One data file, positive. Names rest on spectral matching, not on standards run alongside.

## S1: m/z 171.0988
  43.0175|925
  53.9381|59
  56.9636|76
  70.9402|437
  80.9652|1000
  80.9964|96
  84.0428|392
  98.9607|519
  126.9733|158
Unknown.

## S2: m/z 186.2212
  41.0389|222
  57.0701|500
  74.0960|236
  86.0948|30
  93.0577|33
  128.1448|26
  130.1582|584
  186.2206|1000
Ion formula C12H28N+; adduct and structure open. Estimated probability 1.00.
Peaks: 186.2206: C12H28N+ (precursor); 130.1582: C8H20N+ (loss of C4H8); 74.0960: C4H12N+; 57.0701: C4H9+; 41.0389: C3H5+

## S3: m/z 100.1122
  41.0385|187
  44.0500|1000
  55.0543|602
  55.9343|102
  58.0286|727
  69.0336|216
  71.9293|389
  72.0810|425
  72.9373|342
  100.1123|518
Likely formula C6H13N ([M+H]+, ion C6H14N+). Estimated probability 0.97.
Structure candidates for C6H13N [M+H]+, most likely first: CC1CCCCN1 13%; Cyclohexylamine, NC1CCCCC1 6%; 2,5-dimethylpyrrolidine, CC1CCC(C)N1 3%; something else 78%
Peaks: 100.1123: C6H14N+ (precursor); 72.0810: C4H10N+ (loss of C2H4); 55.0543: C4H7+ (loss of C2H7N); 44.0500: C2H6N+ (loss of C4H8); 41.0385: C3H5+ (loss of C3H9N)

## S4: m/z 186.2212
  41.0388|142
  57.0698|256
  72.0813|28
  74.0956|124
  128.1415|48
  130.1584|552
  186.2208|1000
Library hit: Tributylamine; C12H27N; [M+H]+; CCCCN(CCCC)CCCC.
Peaks: 186.2208: C12H28N+ (precursor); 130.1584: C8H20N+ (*N(CCCC)CCCC); 74.0956: C4H12N+; 72.0813: C4H10N+; 57.0698: C4H9+ (*CCCC)

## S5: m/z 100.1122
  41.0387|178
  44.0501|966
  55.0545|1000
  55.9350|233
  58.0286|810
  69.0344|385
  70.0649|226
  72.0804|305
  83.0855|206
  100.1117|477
Likely formula C6H13N ([M+H]+, ion C6H14N+). Estimated probability 0.96.
Structure candidates for C6H13N [M+H]+, most likely first: CC1CCCCN1 13%; Cyclohexylamine, NC1CCCCC1 6%; 2,5-dimethylpyrrolidine, CC1CCC(C)N1 3%; something else 78%
Peaks: 100.1117: C6H14N+ (precursor); 83.0855: C6H11+ (loss of NH3); 72.0804: C4H10N+ (loss of C2H4); 70.0649: C4H8N+ (loss of C2H6); 55.0545: C4H7+ (loss of C2H7N); 44.0501: C2H6N+ (loss of C4H8); 41.0387: C3H5+ (loss of C3H9N)

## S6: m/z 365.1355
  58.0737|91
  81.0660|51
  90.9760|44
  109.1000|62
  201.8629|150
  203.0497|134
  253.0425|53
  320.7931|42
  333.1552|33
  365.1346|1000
No annotation.

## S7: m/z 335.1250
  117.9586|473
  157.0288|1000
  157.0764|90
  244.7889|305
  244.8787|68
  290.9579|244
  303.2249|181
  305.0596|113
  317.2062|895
No confident match or formula.

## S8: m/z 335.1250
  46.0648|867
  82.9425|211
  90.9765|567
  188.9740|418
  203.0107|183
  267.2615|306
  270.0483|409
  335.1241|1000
Unknown.

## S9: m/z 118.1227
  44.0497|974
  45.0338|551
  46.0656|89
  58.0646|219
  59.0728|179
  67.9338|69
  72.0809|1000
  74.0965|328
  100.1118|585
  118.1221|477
N,N-Diethylethanolamine, C6H15NO, [M+H]+, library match (level 2). SMILES CCN(CC)CCO.
Peaks: 118.1221: C6H16NO+ (precursor); 100.1118: C6H14N+ (loss of H2O); 74.0965: C4H12N+ (loss of C2H4O); 72.0809: C4H10N+ (loss of C2H6O); 58.0646: C3H8N+ (loss of C3H8O); 46.0656: C2H8N+ (loss of C4H8O); 45.0338: C2H5O+ (loss of C4H11N); 44.0497: C2H6N+ (loss of C4H10O)

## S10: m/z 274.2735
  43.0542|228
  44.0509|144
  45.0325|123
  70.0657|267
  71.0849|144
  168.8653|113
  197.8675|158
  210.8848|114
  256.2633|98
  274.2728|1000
Ion formula C16H36NO2+; adduct and structure open. Class: Fatty Acyls. Estimated probability 0.92.
Structure candidates for C16H32O2 [M+NH4]+, most likely first: Palmitic acid, CCCCCCCCCCCCCCCC(=O)O 30%; Ethyl myristate, CCCCCCCCCCCCCC(=O)OCC 18%; Methyl pentadecanoate, CCCCCCCCCCCCCCC(=O)OC 8%; Butyl laurate, CCCCCCCCCCCC(=O)OCCCC 4%; something else 40%
Peaks: 274.2728: C16H36NO2+ (precursor); 256.2633: C16H34NO+ (loss of H2O); 71.0849: C5H11+; 70.0657: C4H8N+; 45.0325: C2H5O+; 43.0542: C3H7+

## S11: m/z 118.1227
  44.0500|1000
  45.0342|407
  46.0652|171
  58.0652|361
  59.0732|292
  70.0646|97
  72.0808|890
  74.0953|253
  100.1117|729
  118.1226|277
[M+H]+ of N,N-Diethylethanolamine (C6H15NO); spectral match. CCN(CC)CCO.
Peaks: 118.1226: C6H16NO+ (precursor); 100.1117: C6H14N+ (loss of H2O); 74.0953: C4H12N+ (loss of C2H4O); 72.0808: C4H10N+ (loss of C2H6O); 70.0646: C4H8N+ (loss of C2H8O); 58.0652: C3H8N+ (loss of C3H8O); 46.0652: C2H8N+ (loss of C4H8O); 45.0342: C2H5O+ (loss of C4H11N); 44.0500: C2H6N+ (loss of C4H10O)

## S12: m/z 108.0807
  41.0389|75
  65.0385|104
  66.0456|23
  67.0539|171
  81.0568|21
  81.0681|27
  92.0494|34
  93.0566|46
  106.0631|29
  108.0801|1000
Neutral formula C7H9N ([M+H]+); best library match 2,6-Dimethylpyridine, SMILES Cc1cccc(C)n1. (Pyridines and derivatives).
Peaks: 108.0801: C7H10N+ (precursor); 93.0566: C6H7N+•; 92.0494: C6H6N+ (loss of CH4); 67.0539: C5H7+ (loss of C2H3N); 65.0385: C5H5+ (loss of C2H5N); 41.0389: C3H5+ (loss of C4H5N)

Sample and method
Species: Homo sapiens
Instrument: 6545 Q-TOF LC/MS
Project: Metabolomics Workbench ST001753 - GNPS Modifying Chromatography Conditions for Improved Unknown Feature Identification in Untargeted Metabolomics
Keywords: GNPS
